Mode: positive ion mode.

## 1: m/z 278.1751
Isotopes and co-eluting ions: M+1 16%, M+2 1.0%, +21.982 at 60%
103.055	62	C8H7+
112.076	45	C6H10NO+
123.045	76	C7H7O2+
124.049	12
131.050	100	C9H7O+
132.054	22
133.065	17	C9H9O+
147.080	27	C10H11O+
149.059	53	C9H9O2+
168.139	92	C10H18NO+
169.142	12
193.087	16	C11H13O3+
260.165	17	C16H22NO2+
278.174	88	C16H24NO3+ (precursor)
Interpretation: C16H24NO3+; most likely C16H23NO3 as [M+H]+. No structure assigned. Confidence 0.80. Retention 6.6 min. CE 15.
Chance of each structure for C16H23NO3 [M+H]+: O=C(CCCCc1ccc(O)c(O)c1)N1CCCCC1, p=26%; other, p=74%

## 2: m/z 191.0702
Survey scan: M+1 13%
102.047	28
103.055	48	C8H7+
105.034	53	C7H5O+
107.049	18	C7H7O+
117.035	30	C8H5O+
119.050	82	C8H7O+
120.057	35
132.057	79
133.030	51	C8H5O2+
147.044	79	C9H7O2+
148.052	100
149.060	33	C9H9O2+
160.052	25
163.078	19
Interpretation: Ion formula C11H11O3+; adduct and structure open. Confidence 1.00. Retention 3.2 min. CE 15.

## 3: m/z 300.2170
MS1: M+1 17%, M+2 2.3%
103.040	4	C4H7O3+
111.118	19	C8H15+
121.102	15	C9H13+
129.079	5
137.098	2
139.113	51	C9H15O+
140.115	6
144.102	46	C7H14NO2+
145.107	4
157.123	2
171.066	7	C8H11O4+
241.144	32	C13H21O4+
242.145	4
300.217	100	C16H30NO4+ (precursor)
Interpretation: Ion formula C16H30NO4+; adduct and structure open. Confidence 1.00. Retention 6.2 min. CE 15.

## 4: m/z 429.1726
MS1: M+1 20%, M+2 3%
253.141	100	C12H22NaO4+
254.144	13
429.171	14	C18H30NaO10+ (precursor)
Interpretation: Ion formula C18H30NaO10+; adduct and structure open. Confidence 0.98. Retention 4.4 min. CE 15.

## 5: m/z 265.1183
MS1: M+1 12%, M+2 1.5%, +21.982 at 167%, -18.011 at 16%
129.067	6	C5H9N2O2+
130.051	100	C5H8NO3+ from *C(CCC(N)=O)C(=O)O
131.054	6
136.076	12	C8H10NO+ from *NC(=O)Cc1ccccc1
147.077	2
Interpretation: Best structure, with high confidence: Phenylacetylglutamine, NC(=O)CCC(NC(=O)Cc1ccccc1)C(=O)O (C13H16N2O4, [M+H]+). Likely class: Carboxylic acids and derivatives. Confidence 0.94. Retention 2.3 min. CE 15.
Chance of each structure for C13H16N2O4 [M+H]+: Phenylacetylglutamine, NC(=O)CCC(NC(=O)Cc1ccccc1)C(=O)O, p=94%; other, p=6%

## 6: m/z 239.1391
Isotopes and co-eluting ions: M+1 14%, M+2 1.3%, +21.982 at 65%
106.067	6	C7H8N+
115.054	4	C9H7+
117.056	3
117.073	4
118.064	5	C8H8N+
119.074	3
130.089	7
132.082	3
134.097	100	C9H12N+
135.101	16
160.991	6
179.081	3
180.042	7
225.853	4
Interpretation: C12H19N2O3+; most likely C12H18N2O3 as [M+H]+. No structure assigned. Likely class: Carboxylic acids and derivatives. Confidence 0.91. Retention 4.2 min. CE 15.
Chance of each structure for C12H18N2O3 [M+H]+: CC(=O)NC(CCCCn1cccc1)C(=O)O (in silico), p=21%; other, p=79%

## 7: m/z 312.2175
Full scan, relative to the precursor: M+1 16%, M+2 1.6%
105.071	4	C8H9+
107.086	2
123.117	89	C9H15+
124.121	9
129.078	2
133.102	5	C10H13+
144.102	15	C7H14NO2+
145.107	2
151.112	10	C10H15O+
169.123	3
253.144	25	C14H21O4+
254.147	5
312.217	100	C17H30NO4+ (precursor)
Interpretation: Ion formula C17H30NO4+; adduct and structure open. Confidence 0.93. Retention 6.1 min. CE 15.
Chance of each structure for C17H29NO4 [M+H]+: CC(C)=CCCC(C)=CC(=O)OC(CC(=O)[O-])C[N+](C)(C)C, p=23%; other, p=77%

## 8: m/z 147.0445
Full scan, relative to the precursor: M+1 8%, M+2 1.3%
101.040	100	C8H5+
102.043	30
104.048	23
104.057	17
107.050	40
115.053	25
119.048	75	C8H7O+
119.063	20
121.026	15
128.048	27
129.033	56	C9H5O+
130.041	31
133.077	20
147.045	66	C9H7O2+ (precursor)
Interpretation: Ion formula C9H7O2+; adduct and structure open. Confidence 0.95. Retention 2.1 min. CE 15.

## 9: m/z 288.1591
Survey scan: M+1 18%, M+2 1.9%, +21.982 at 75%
103.055	10	C8H7+
115.055	52	C9H7+
131.049	7	C9H7O+
132.057	8
137.061	30	C8H9O2+
143.050	21	C10H7O+
147.083	6
160.051	21
161.059	12	C10H9O2+
171.046	15	C11H7O2+
175.077	6	C11H11O2+
203.070	100	C12H11O3+
204.074	15
288.159	11	C17H22NO3+ (precursor)
Interpretation: Ion formula C17H22NO3+; adduct and structure open. Likely class: Phenols. Confidence 1.00. Retention 7.0 min. CE 15.

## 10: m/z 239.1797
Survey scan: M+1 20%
128.063	37
129.072	39
141.071	100	C11H9+
142.079	29
143.083	36
153.069	39	C12H9+
155.087	60	C12H11+
157.100	37	C12H13+
165.070	27
167.086	43	C13H11+
169.102	56	C13H13+
183.117	67	C14H15+
197.132	26	C15H17+
239.178	89	C18H23+ (precursor)
Interpretation: Best ion formula, uncertain: C18H23+. Confidence 0.63. Retention 4.6 min. CE 15.

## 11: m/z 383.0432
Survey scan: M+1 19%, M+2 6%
111.008	3
117.035	7	C8H5O+
134.036	5
137.061	4
145.029	8	C9H5O2+
149.060	9	C9H9O2+
153.019	100	C7H5O4+
154.024	13
175.077	3
177.055	57	C10H9O3+
178.058	4
179.034	11	C9H7O4+
303.088	23	C16H15O6+
304.091	4
Interpretation: C16H15O9S+; most likely C16H14O9S as [M+H]+. No structure assigned. Confidence 0.97. Retention 5.7 min. CE 15.
Chance of each structure for C16H14O9S [M+H]+: Hesperetin 7-sulfate, COc1ccc(C2CC(=O)c3c(O)cc(OS(=O)(=O)O)cc3O2)cc1O, p=9%; COc1cc(C2CC(=O)c3c(O)cc(OS(=O)(=O)O)cc3O2)ccc1O, p=4%; other, p=87%

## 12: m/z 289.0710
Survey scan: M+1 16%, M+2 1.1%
105.943	8
114.059	17
124.016	11
135.043	16	C8H7O2+
153.018	100	C7H5O4+
154.020	10
159.046	14
163.037	18
163.041	49
170.869	15
187.090	11
197.921	9
230.857	8
289.070	9	C15H13O6+ (precursor)
Interpretation: Ion formula C15H13O6+; adduct and structure open. Confidence 0.96. Retention 5.9 min. CE 15.

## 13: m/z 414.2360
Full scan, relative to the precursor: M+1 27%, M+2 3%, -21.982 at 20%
312.167	1
323.273	1
329.171	6	C21H23F2O+
367.828	1
396.226	27	C24H28F2N3+
397.229	9
398.235	2
414.236	100	C24H30F2N3O+ (precursor)
Interpretation: C24H30F2N3O+ fits the precursor and fragments; [M+H]+ of C24H29F2N3O. Structure not assigned. Retention 8.1 min. CE 15.

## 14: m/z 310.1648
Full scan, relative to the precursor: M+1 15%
103.056	21	C8H7+
107.050	31	C7H7O+
121.065	99	C8H9O+
122.069	15
129.077	3
144.102	17	C7H14NO2+
145.064	3
149.060	100	C9H9O2+
150.064	11
151.076	6	C9H11O2+
251.090	13	C13H15O5+
252.092	3
310.165	57	C16H24NO5+ (precursor)
Interpretation: Ion formula C16H24NO5+; adduct and structure open. Confidence 0.96. Retention 2.2 min. CE 15.

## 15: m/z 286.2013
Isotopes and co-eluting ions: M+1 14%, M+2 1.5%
103.038	1
125.096	4	C8H13O+
126.099	1
129.078	8
144.102	39	C7H14NO2+
145.105	6
146.107	1
162.113	2	C7H16NO3+
175.815	1
183.948	2
227.128	26	C12H19O4+
228.133	3
245.901	1
286.201	100	C15H28NO4+ (precursor)
Interpretation: Ion formula C15H28NO4+; adduct and structure open. Likely class: Fatty Acyls. Confidence 0.99. Retention 5.2 min. CE 15.

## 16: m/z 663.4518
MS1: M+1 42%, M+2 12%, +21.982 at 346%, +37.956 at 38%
327.074	19
327.079	21
328.083	13
383.146	16
439.204	38	C26H32O4P+
495.265	100	C30H40O4P+
495.276	25
496.268	12
551.331	37	C34H48O4P+
607.381	13
607.394	17	C38H56O4P+
608.377	11
608.396	15
663.455	24	C42H64O4P+ (precursor)
Interpretation: Ion formula C42H64O4P+; adduct and structure open. Confidence 0.98. Retention 13.1 min. CE 15.
Chance of each structure for C42H63O4P [M+H]+: Tris(2,4-di-tert-butylphenyl)phosphate, CC(C)(C)c1ccc(OP(=O)(Oc2ccc(C(C)(C)C)cc2C(C)(C)C)Oc2ccc(C(C)(C)C)cc2C(C)(C)C)c(C(C)(C)C)c1, p=21%; tris(2,6-ditert-butylphenyl) phosphate, CC(C)(C)c1cccc(C(C)(C)C)c1OP(=O)(Oc1c(C(C)(C)C)cccc1C(C)(C)C)Oc1c(C(C)(C)C)cccc1C(C)(C)C, p=5%; other, p=74%

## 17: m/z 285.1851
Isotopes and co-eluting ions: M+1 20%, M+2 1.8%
128.062	47
129.071	38	C10H9+
131.087	38	C10H11+
141.071	42	C11H9+
142.079	32
143.086	32	C11H11+
145.101	40	C11H13+
155.086	73	C12H11+
157.102	43	C12H13+
169.102	49	C13H13+
183.117	100	C14H15+
197.133	45	C15H17+
239.180	71	C18H23+
285.184	34	C19H25O2+ (precursor)
Interpretation: Ion formula C19H25O2+; adduct and structure open. Confidence 1.00. Retention 4.6 min. CE 15.

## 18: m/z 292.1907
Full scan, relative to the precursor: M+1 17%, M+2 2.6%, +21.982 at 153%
103.055	54	C8H7+
112.076	32	C6H10NO+
113.082	12
128.065	10
131.050	100	C9H7O+
132.052	11
137.060	39	C8H9O2+
147.078	12
147.082	33	C10H11O+
168.139	89	C10H18NO+
169.142	13
207.102	41	C12H15O3+
274.180	12	C17H24NO2+
292.190	55	C17H26NO3+ (precursor)
Interpretation: C17H26NO3+; most likely C17H25NO3 as [M+H]+. No structure assigned. Confidence 0.96. Retention 7.0 min. CE 15.
Chance of each structure for C17H25NO3 [M+H]+: COc1cc(CCCCC(=O)N2CCCCC2)ccc1O (in silico), p=16%; other, p=84%

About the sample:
MS platform: Waters SYNAPT G2-S
